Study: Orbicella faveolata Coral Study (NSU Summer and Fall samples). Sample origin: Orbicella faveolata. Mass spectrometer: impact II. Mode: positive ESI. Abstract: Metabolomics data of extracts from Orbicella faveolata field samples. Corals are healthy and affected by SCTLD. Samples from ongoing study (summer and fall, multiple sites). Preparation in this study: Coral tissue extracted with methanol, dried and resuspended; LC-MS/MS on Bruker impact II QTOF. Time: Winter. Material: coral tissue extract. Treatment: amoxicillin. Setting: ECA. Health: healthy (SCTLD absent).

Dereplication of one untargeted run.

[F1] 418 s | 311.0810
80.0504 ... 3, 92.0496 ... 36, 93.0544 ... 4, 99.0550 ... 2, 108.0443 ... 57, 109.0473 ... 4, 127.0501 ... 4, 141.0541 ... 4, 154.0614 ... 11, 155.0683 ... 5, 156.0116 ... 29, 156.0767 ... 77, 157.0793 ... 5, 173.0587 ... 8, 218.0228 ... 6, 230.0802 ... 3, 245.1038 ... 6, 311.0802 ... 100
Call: Level 2: Sulfadimethoxine | C12H14N4O4S | [M+H]+ | COc1cc(NS(=O)(=O)c2ccc(N)cc2)nc(OC)n1 Alternative with the same formula: Sulfadoxine (COc1ncnc(NS(=O)(=O)c2ccc(N)cc2)c1OC).
Peak formulas, by exact mass: 80.0504 C5H6N+; 92.0496 C6H6N+; 108.0443 C6H6NO+; 127.0501 C5H7N2O2+; 141.0541 C7H9O3+; 154.0614 C6H8N3O2+; 156.0116 C6H6NO2S+; 156.0767 C6H10N3O2+; 218.0228 C6H8N3O4S+ (loss of C6H7N); 245.1038 C12H13N4O2+ (loss of H2O2S); 311.0802 C12H15N4O4S+ (precursor)

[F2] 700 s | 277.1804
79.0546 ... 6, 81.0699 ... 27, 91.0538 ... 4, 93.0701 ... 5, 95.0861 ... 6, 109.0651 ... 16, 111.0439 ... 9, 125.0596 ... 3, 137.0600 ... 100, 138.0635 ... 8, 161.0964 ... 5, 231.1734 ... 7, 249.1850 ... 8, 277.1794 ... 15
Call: The ion is C17H25O3+. (p = 1.00).
Peak formulas, by exact mass: 79.0546 C6H7+; 81.0699 C6H9+; 93.0701 C7H9+; 95.0861 C7H11+; 109.0651 C7H9O+; 111.0439 C6H7O2+; 137.0600 C8H9O2+; 161.0964 C11H13O+; 231.1734 C16H23O+ (loss of CH2O2); 249.1850 C16H25O2+ (loss of CO); 277.1794 C17H25O3+ (precursor)

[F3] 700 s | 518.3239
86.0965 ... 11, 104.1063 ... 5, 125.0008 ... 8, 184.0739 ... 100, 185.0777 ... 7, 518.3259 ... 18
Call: [M+H]+ of LPC 18:3, C26H48NO7P (rule-based lipid annotation).
Peak formulas, by exact mass: 86.0965 C5H12N+; 104.1063 C5H14NO+; 518.3259 C26H49NO7P+ (precursor)

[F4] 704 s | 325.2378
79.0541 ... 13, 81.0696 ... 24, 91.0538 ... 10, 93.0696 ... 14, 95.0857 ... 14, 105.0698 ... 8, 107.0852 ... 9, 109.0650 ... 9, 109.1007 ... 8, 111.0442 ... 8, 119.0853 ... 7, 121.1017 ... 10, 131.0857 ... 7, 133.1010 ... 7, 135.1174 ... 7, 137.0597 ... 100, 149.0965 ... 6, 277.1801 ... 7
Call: Ion C19H33O4+, likely [M+H]+ of C19H32O4; structure open. (p = 0.77).
Peak formulas, by exact mass: 79.0541 C6H7+; 81.0696 C6H9+; 91.0538 C7H7+; 93.0696 C7H9+; 95.0857 C7H11+; 105.0698 C8H9+; 107.0852 C8H11+; 109.0650 C7H9O+; 109.1007 C8H13+; 111.0442 C6H7O2+; 119.0853 C9H11+; 121.1017 C9H13+; 131.0857 C10H11+; 133.1010 C10H13+; 135.1174 C10H15+; 137.0597 C8H9O2+; 149.0965 C10H13O+; 277.1801 C17H25O3+ (loss of C2H8O)

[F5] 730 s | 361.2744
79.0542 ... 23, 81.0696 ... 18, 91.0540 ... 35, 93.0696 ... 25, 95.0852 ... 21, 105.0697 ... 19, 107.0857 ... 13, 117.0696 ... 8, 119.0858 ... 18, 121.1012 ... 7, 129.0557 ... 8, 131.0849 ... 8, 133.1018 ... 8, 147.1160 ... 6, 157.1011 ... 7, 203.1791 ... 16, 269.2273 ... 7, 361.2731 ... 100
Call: The ion is C23H37O3+. (p = 1.00).
Peak formulas, by exact mass: 79.0542 C6H7+; 81.0696 C6H9+; 91.0540 C7H7+; 93.0696 C7H9+; 95.0852 C7H11+; 105.0697 C8H9+; 107.0857 C8H11+; 117.0696 C9H9+; 119.0858 C9H11+; 121.1012 C9H13+; 131.0849 C10H11+; 133.1018 C10H13+; 147.1160 C11H15+; 157.1011 C12H13+; 203.1791 C15H23+; 269.2273 C20H29+ (loss of C3H8O3); 361.2731 C23H37O3+ (precursor)

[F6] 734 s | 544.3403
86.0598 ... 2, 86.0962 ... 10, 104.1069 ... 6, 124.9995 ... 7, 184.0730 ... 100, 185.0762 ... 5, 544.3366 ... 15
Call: lysophosphatidylcholine; LPC 20:4; C28H50NO7P; [M+H]+.
Peak formulas, by exact mass: 86.0962 C5H12N+; 104.1069 C5H14NO+; 124.9995 C2H6O4P+; 544.3366 C28H51NO7P+ (precursor)

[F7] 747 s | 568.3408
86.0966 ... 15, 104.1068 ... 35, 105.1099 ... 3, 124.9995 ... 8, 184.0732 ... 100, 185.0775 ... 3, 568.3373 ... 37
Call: Lipid: LPC 22:6 (C30H50NO7P, [M+H]+).
Peak formulas, by exact mass: 86.0966 C5H12N+; 104.1068 C5H14NO+; 124.9995 C2H6O4P+; 568.3373 C30H51NO7P+ (precursor)

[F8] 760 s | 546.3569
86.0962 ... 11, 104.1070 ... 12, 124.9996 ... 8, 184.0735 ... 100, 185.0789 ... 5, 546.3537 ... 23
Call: Lipid: LPC 20:3 (C28H52NO7P, [M+H]+).
Peak formulas, by exact mass: 86.0962 C5H12N+; 104.1070 C5H14NO+; 124.9996 C2H6O4P+; 546.3537 C28H53NO7P+ (precursor)

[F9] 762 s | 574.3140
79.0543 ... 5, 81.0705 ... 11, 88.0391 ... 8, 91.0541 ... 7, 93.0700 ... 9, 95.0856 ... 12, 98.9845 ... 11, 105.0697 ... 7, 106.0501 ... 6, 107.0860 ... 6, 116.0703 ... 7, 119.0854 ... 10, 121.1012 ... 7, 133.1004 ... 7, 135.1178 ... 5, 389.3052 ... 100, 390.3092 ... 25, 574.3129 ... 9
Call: The ion is C28H49NO9P+. (p = 0.99).
Peak formulas, by exact mass: 79.0543 C6H7+; 81.0705 C6H9+; 88.0391 C3H6NO2+; 91.0541 C7H7+; 93.0700 C7H9+; 95.0856 C7H11+; 98.9845 H4O4P+; 105.0697 C8H9+; 106.0501 C3H8NO3+; 107.0860 C8H11+; 116.0703 C5H10NO2+; 119.0854 C9H11+; 121.1012 C9H13+; 133.1004 C10H13+; 389.3052 C25H41O3+; 574.3129 C28H49NO9P+ (precursor)

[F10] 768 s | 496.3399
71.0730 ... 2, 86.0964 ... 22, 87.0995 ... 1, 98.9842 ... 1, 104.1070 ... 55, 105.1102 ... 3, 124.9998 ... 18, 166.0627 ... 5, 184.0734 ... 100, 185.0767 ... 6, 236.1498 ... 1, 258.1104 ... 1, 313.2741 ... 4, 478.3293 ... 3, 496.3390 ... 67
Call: Level 3: LPC 16:0 | C24H50NO7P | [M+H]+.
Peak formulas, by exact mass: 86.0964 C5H12N+; 104.1070 C5H14NO+; 124.9998 C2H6O4P+; 166.0627 C5H13NO3P+; 496.3390 C24H51NO7P+ (precursor)

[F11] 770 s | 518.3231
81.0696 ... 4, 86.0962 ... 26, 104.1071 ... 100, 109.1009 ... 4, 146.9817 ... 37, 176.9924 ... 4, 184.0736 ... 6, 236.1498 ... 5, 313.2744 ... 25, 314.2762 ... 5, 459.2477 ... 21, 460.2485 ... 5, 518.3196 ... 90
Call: Lipid LPC 16:0 (C24H50NO7P, [M+Na]+), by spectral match.
Peak formulas, by exact mass: 81.0696 C6H9+; 86.0962 C5H12N+; 104.1071 C5H14NO+; 109.1009 C8H13+; 146.9817 C2H5NaO4P+; 176.9924 C3H7NaO5P+; 313.2744 C19H37O3+; 459.2477 C21H41NaO7P+ (loss of C3H9N); 518.3196 C24H50NNaO7P+ (precursor)

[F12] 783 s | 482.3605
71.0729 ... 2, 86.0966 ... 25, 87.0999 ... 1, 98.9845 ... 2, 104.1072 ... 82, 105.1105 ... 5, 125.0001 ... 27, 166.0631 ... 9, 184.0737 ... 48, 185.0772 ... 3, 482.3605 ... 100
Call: C24H52NO6P, seen as [M+H]+: LPC O-16:0.
Peak formulas, by exact mass: 86.0966 C5H12N+; 98.9845 H4O4P+; 104.1072 C5H14NO+; 125.0001 C2H6O4P+; 166.0631 C5H13NO3P+; 482.3605 C24H53NO6P+ (precursor)

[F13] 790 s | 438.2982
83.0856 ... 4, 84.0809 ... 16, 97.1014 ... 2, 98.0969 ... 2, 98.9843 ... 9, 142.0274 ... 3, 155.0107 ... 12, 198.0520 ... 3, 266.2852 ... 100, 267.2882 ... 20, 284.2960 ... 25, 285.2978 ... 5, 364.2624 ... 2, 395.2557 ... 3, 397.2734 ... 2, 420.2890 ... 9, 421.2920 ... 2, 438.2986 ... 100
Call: LPE O-16:1, C21H44NO6P, [M+H]+ (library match).
Peak formulas, by exact mass: 83.0856 C6H11+; 84.0809 C5H10N+; 97.1014 C7H13+; 98.0969 C6H12N+; 98.9843 H4O4P+; 155.0107 C3H8O5P+; 198.0520 C5H13NO5P+; 266.2852 C18H36N+; 284.2960 C18H38NO+; 364.2624 C18H39NO4P+ (loss of C3H6O2); 420.2890 C21H43NO5P+ (loss of H2O); 438.2986 C21H45NO6P+ (precursor)

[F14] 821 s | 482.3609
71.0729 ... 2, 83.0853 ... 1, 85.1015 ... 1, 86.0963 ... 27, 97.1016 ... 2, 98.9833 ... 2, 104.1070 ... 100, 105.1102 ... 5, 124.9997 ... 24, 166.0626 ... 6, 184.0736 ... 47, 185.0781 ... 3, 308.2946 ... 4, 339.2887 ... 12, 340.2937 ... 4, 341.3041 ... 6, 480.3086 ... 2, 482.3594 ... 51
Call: Lipid LPC O-16:0 (C24H52NO6P, [M+H]+), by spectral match.
Peak formulas, by exact mass: 86.0963 C5H12N+; 98.9833 H4O4P+; 104.1070 C5H14NO+; 124.9997 C2H6O4P+; 166.0626 C5H13NO3P+; 482.3594 C24H53NO6P+ (precursor)

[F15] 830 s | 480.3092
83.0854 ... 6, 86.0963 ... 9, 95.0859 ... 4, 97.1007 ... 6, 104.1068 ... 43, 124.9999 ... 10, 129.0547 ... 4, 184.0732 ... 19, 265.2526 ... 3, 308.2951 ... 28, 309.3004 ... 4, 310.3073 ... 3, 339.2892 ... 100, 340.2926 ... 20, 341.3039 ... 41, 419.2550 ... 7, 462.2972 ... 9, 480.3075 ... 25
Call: The ion is C23H47NO7P+. (p = 1.00).
Peak formulas, by exact mass: 83.0854 C6H11+; 86.0963 C5H12N+; 95.0859 C7H11+; 97.1007 C7H13+; 104.1068 C5H14NO+; 124.9999 C2H6O4P+; 129.0547 C6H9O3+; 308.2951 C20H38NO+; 339.2892 C21H39O3+; 341.3039 C21H41O3+; 419.2550 C21H40O6P+ (loss of C2H7NO); 462.2972 C23H45NO6P+ (loss of H2O); 480.3075 C23H47NO7P+ (precursor)

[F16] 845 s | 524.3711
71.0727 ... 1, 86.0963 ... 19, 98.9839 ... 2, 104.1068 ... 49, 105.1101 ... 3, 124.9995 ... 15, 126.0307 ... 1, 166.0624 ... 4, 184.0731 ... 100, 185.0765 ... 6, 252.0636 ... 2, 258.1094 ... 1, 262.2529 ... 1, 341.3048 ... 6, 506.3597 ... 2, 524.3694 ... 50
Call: Lipid: LPC 18:0 (C26H54NO7P, [M+H]+).
Peak formulas, by exact mass: 86.0963 C5H12N+; 104.1068 C5H14NO+; 124.9995 C2H6O4P+; 341.3048 C21H41O3+; 524.3694 C26H55NO7P+ (precursor)

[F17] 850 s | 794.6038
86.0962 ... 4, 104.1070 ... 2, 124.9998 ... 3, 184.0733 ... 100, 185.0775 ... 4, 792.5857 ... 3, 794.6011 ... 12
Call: Level 3: PC O-38:5 | C46H84NO7P | [M+H]+.

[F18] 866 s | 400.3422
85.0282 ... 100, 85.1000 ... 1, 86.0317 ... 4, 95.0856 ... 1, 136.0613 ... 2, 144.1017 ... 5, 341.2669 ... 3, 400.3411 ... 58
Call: CAR 16:0, C23H45NO4, [M+H]+; acylcarnitine by its class-specific fragments. Branching and the place of the chain on the backbone are not determined.
Peak formulas, by exact mass: 85.0282 C4H5O2+; 144.1017 C7H14NO2+; 400.3411 C23H46NO4+ (precursor)

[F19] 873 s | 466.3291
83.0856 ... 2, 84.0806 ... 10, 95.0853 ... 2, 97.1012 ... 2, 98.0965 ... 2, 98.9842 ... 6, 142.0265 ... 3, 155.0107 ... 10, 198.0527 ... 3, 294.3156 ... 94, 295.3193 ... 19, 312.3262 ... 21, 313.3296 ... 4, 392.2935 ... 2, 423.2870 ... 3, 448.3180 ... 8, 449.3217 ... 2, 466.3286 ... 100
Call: The ion is C23H49NO6P+. Likely class: Glycerophospholipids. (p = 1.00).
Peak formulas, by exact mass: 84.0806 C5H10N+; 98.9842 H4O4P+; 155.0107 C3H8O5P+; 294.3156 C20H40N+; 312.3262 C20H42NO+; 448.3180 C23H47NO5P+ (loss of H2O); 466.3286 C23H49NO6P+ (precursor)

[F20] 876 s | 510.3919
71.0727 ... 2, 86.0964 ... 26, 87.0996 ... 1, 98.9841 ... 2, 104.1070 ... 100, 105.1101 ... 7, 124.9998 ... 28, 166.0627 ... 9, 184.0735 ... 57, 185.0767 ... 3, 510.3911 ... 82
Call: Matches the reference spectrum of LPC O-18:0: C26H56NO6P, ion [M+H]+.
Peak formulas, by exact mass: 86.0964 C5H12N+; 98.9841 H4O4P+; 104.1070 C5H14NO+; 124.9998 C2H6O4P+; 166.0627 C5H13NO3P+; 510.3911 C26H57NO6P+ (precursor)

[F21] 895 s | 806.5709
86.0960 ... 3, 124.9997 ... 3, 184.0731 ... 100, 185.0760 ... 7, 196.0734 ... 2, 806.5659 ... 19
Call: PC 38:6, C46H80NO8P, [M+H]+; phosphatidylcholine by its class-specific fragments.

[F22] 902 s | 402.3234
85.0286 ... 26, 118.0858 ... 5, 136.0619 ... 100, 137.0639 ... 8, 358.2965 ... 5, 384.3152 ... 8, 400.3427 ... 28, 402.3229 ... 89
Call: Ion C23H40N5O+, likely [M+H]+ of C23H39N5O; structure open. (p = 0.98).
Structure candidates for C23H39N5O [M+H]+, most likely first: CCCCCCCCCCCCCCCCCC(=O)Nc1ncnc2nc[nH]c12 (in silico) (20%); not listed (80%)
Peak formulas, by exact mass: 136.0619 C5H6N5+; 358.2965 C21H36N5+ (loss of C2H4O); 402.3229 C23H40N5O+ (precursor)

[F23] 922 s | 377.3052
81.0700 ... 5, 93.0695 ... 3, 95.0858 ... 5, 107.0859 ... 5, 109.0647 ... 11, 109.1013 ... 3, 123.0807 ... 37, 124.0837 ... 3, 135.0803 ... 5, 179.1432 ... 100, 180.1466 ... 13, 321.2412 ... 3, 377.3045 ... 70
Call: Ion formula probably C24H41O3+. (p = 0.84).
Peak formulas, by exact mass: 81.0700 C6H9+; 95.0858 C7H11+; 107.0859 C8H11+; 109.0647 C7H9O+; 123.0807 C8H11O+; 135.0803 C9H11O+; 179.1432 C12H19O+; 377.3045 C24H41O3+ (precursor)

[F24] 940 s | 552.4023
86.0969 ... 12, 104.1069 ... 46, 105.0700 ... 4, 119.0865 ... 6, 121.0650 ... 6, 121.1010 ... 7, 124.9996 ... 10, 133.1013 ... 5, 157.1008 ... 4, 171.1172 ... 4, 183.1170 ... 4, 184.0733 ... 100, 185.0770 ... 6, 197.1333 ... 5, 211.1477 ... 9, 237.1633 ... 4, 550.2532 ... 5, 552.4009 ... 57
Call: Level 3: LPC 20:0 | C28H58NO7P | [M+H]+.
Peak formulas, by exact mass: 86.0969 C5H12N+; 104.1069 C5H14NO+; 105.0700 C8H9+; 121.0650 C8H9O+; 121.1010 C9H13+; 124.9996 C2H6O4P+; 133.1013 C10H13+; 157.1008 C12H13+; 171.1172 C13H15+; 183.1170 C14H15+; 197.1333 C15H17+; 211.1477 C16H19+; 237.1633 C18H21+; 552.4009 C28H59NO7P+ (precursor)

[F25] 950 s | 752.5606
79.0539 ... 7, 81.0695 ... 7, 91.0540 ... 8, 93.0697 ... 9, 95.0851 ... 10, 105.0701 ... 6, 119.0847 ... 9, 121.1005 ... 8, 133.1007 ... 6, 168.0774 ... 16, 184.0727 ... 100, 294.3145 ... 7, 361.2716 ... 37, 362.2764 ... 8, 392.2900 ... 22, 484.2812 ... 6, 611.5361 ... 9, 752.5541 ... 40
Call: The ion is C43H79NO7P+. (p = 1.00).
Peak formulas, by exact mass: 79.0539 C6H7+; 81.0695 C6H9+; 91.0540 C7H7+; 93.0697 C7H9+; 95.0851 C7H11+; 105.0701 C8H9+; 119.0847 C9H11+; 121.1005 C9H13+; 133.1007 C10H13+; 168.0774 C5H15NO3P+; 294.3145 C20H40N+; 361.2716 C23H37O3+; 392.2900 C20H43NO4P+; 484.2812 C25H43NO6P+; 611.5361 C41H71O3+; 752.5541 C43H79NO7P+ (precursor)

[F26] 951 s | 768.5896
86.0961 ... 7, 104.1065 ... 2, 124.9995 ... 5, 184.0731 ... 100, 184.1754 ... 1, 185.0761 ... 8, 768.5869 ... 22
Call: ether phosphatidylcholine; PC O-36:4; C44H82NO7P; [M+H]+.
Peak formulas, by exact mass: 86.0961 C5H12N+; 124.9995 C2H6O4P+; 768.5869 C44H83NO7P+ (precursor)

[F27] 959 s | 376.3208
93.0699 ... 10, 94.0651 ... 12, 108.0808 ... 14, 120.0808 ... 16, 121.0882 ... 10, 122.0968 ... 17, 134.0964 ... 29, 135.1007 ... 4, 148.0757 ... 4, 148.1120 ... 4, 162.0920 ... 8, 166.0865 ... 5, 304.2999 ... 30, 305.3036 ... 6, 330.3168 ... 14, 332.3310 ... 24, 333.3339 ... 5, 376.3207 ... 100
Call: The ion is C24H42NO2+. (p = 0.99).
Peak formulas, by exact mass: 93.0699 C7H9+; 94.0651 C6H8N+; 108.0808 C7H10N+; 120.0808 C8H10N+; 121.0882 C8H11N+•; 122.0968 C8H12N+; 134.0964 C9H12N+; 148.0757 C9H10NO+; 148.1120 C10H14N+; 162.0920 C10H12NO+; 166.0865 C9H12NO2+; 304.2999 C21H38N+ (loss of C3H4O2); 330.3168 C23H40N+ (loss of CH2O2); 332.3310 C23H42N+ (loss of CO2); 376.3207 C24H42NO2+ (precursor)

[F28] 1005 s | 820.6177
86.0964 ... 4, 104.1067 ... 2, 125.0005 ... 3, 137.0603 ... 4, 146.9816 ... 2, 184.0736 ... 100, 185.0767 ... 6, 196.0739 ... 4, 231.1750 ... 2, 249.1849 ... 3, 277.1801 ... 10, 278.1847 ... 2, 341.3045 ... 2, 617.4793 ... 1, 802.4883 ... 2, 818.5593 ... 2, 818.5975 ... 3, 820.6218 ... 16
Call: Ion C48H87NO7P+, likely [M+H]+ of C48H86NO7P; structure open. (p = 0.91).
Peak formulas, by exact mass: 86.0964 C5H12N+; 277.1801 C17H25O3+; 820.6218 C48H87NO7P+ (precursor)

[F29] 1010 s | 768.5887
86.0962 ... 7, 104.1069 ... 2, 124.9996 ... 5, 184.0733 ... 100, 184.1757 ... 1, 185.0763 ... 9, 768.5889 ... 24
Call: ether phosphatidylcholine; PC O-36:4; C44H82NO7P; [M+H]+.
Peak formulas, by exact mass: 86.0962 C5H12N+; 124.9996 C2H6O4P+; 768.5889 C44H83NO7P+ (precursor)
